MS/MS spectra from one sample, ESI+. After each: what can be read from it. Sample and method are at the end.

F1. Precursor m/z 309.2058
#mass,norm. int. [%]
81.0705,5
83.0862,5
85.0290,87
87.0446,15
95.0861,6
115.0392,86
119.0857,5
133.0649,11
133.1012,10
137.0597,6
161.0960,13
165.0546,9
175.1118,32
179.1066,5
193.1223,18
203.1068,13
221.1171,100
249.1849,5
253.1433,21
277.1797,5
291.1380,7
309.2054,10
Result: Composition C18H29O4+; not identified further. tR 10.3 min.
Peak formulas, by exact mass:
  m/z 81.0705 C6H9+
  m/z 83.0862 C6H11+
  m/z 85.0290 C4H5O2+
  m/z 87.0446 C4H7O2+
  m/z 95.0861 C7H11+
  m/z 115.0392 C5H7O3+
  m/z 119.0857 C9H11+
  m/z 133.0649 C9H9O+
  m/z 133.1012 C10H13+
  m/z 137.0597 C8H9O2+
  m/z 161.0960 C11H13O+
  m/z 165.0546 C9H9O3+
  m/z 175.1118 C12H15O+
  m/z 179.1066 C11H15O2+
  m/z 193.1223 C12H17O2+
  m/z 221.1171 C13H17O3+ (C5H12O lost)
  m/z 249.1849 C16H25O2+ (C2H4O2 lost)
  m/z 253.1433 C14H21O4+ (C4H8 lost)
  m/z 277.1797 C17H25O3+ (CH4O lost)
  m/z 309.2054 precursor

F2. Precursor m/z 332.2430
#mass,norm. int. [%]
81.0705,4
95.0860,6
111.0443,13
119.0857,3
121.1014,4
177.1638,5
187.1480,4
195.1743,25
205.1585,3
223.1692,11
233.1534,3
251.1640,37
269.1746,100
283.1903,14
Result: Likely formula C17H30O5 ([M+NH4]+, ion C17H34NO5+). tR 10.3 min.
Peak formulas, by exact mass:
  m/z 95.0860 C7H11+
  m/z 111.0443 C6H7O2+
  m/z 121.1014 C9H13+
  m/z 177.1638 C13H21+
  m/z 195.1743 C13H23O+
  m/z 223.1692 C14H23O2+
  m/z 251.1640 C15H23O3+ (C2H11NO2 lost)
  m/z 269.1746 C15H25O4+ (C2H9NO lost)
  m/z 283.1903 C16H27O4+ (CH7NO lost)

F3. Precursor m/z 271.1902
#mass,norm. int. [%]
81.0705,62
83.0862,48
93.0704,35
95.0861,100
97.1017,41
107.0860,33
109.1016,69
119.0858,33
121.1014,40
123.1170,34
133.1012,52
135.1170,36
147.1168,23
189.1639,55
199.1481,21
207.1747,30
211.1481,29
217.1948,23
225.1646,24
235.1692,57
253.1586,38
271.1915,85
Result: Composition C15H27O4+; not identified further. tR 10.2 min.
Peak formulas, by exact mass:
  m/z 81.0705 C6H9+
  m/z 83.0862 C6H11+
  m/z 93.0704 C7H9+
  m/z 95.0861 C7H11+
  m/z 97.1017 C7H13+
  m/z 107.0860 C8H11+
  m/z 109.1016 C8H13+
  m/z 119.0858 C9H11+
  m/z 121.1014 C9H13+
  m/z 123.1170 C9H15+
  m/z 133.1012 C10H13+
  m/z 135.1170 C10H15+
  m/z 147.1168 C11H15+
  m/z 189.1639 C14H21+ (CH6O4 lost)
  m/z 199.1481 C15H19+ (H8O4 lost)
  m/z 207.1747 C14H23O+ (CH2O2 + H2O lost)
  m/z 235.1692 C15H23O2+ (2 H2O lost)
  m/z 271.1915 precursor

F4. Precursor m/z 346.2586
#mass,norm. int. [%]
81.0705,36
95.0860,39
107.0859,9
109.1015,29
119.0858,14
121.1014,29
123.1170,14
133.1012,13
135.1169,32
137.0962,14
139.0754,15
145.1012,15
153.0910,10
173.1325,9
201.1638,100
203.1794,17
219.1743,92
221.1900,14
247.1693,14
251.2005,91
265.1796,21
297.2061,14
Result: Likely formula C18H32O5 ([M+NH4]+, ion C18H36NO5+). tR 10.2 min.
Peak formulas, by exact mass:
  m/z 81.0705 C6H9+
  m/z 95.0860 C7H11+
  m/z 107.0859 C8H11+
  m/z 109.1015 C8H13+
  m/z 119.0858 C9H11+
  m/z 121.1014 C9H13+
  m/z 123.1170 C9H15+
  m/z 133.1012 C10H13+
  m/z 135.1169 C10H15+
  m/z 137.0962 C9H13O+
  m/z 139.0754 C8H11O2+
  m/z 145.1012 C11H13+
  m/z 153.0910 C9H13O2+
  m/z 173.1325 C13H17+
  m/z 201.1638 C15H21+
  m/z 203.1794 C15H23+
  m/z 219.1743 C15H23O+
  m/z 221.1900 C15H25O+
  m/z 247.1693 C16H23O2+ (C2H13NO3 lost)
  m/z 251.2005 C16H27O2+ (C2H9NO3 lost)
  m/z 297.2061 C17H29O4+ (CH7NO lost)

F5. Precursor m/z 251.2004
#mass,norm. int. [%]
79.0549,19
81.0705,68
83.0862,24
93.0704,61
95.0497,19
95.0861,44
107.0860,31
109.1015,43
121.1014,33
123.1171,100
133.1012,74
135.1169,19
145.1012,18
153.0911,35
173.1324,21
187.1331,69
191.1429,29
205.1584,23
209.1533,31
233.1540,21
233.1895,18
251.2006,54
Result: Composition C16H27O2+; not identified further. tR 10.2 min.
Peak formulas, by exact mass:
  m/z 79.0549 C6H7+
  m/z 81.0705 C6H9+
  m/z 83.0862 C6H11+
  m/z 93.0704 C7H9+
  m/z 95.0497 C6H7O+
  m/z 95.0861 C7H11+
  m/z 107.0860 C8H11+
  m/z 109.1015 C8H13+
  m/z 121.1014 C9H13+
  m/z 123.1171 C9H15+
  m/z 133.1012 C10H13+
  m/z 135.1169 C10H15+
  m/z 153.0911 C9H13O2+ (C7H14 lost)
  m/z 173.1324 C13H17+ (C3H10O2 lost)
  m/z 191.1429 C13H19O+ (C3H8O lost)
  m/z 205.1584 C14H21O+ (C2H6O lost)
  m/z 209.1533 C13H21O2+ (C3H6 lost)
  m/z 251.2006 precursor

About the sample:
Source given for the study: environmental samples
Acquired on: Q Exactive
Preparation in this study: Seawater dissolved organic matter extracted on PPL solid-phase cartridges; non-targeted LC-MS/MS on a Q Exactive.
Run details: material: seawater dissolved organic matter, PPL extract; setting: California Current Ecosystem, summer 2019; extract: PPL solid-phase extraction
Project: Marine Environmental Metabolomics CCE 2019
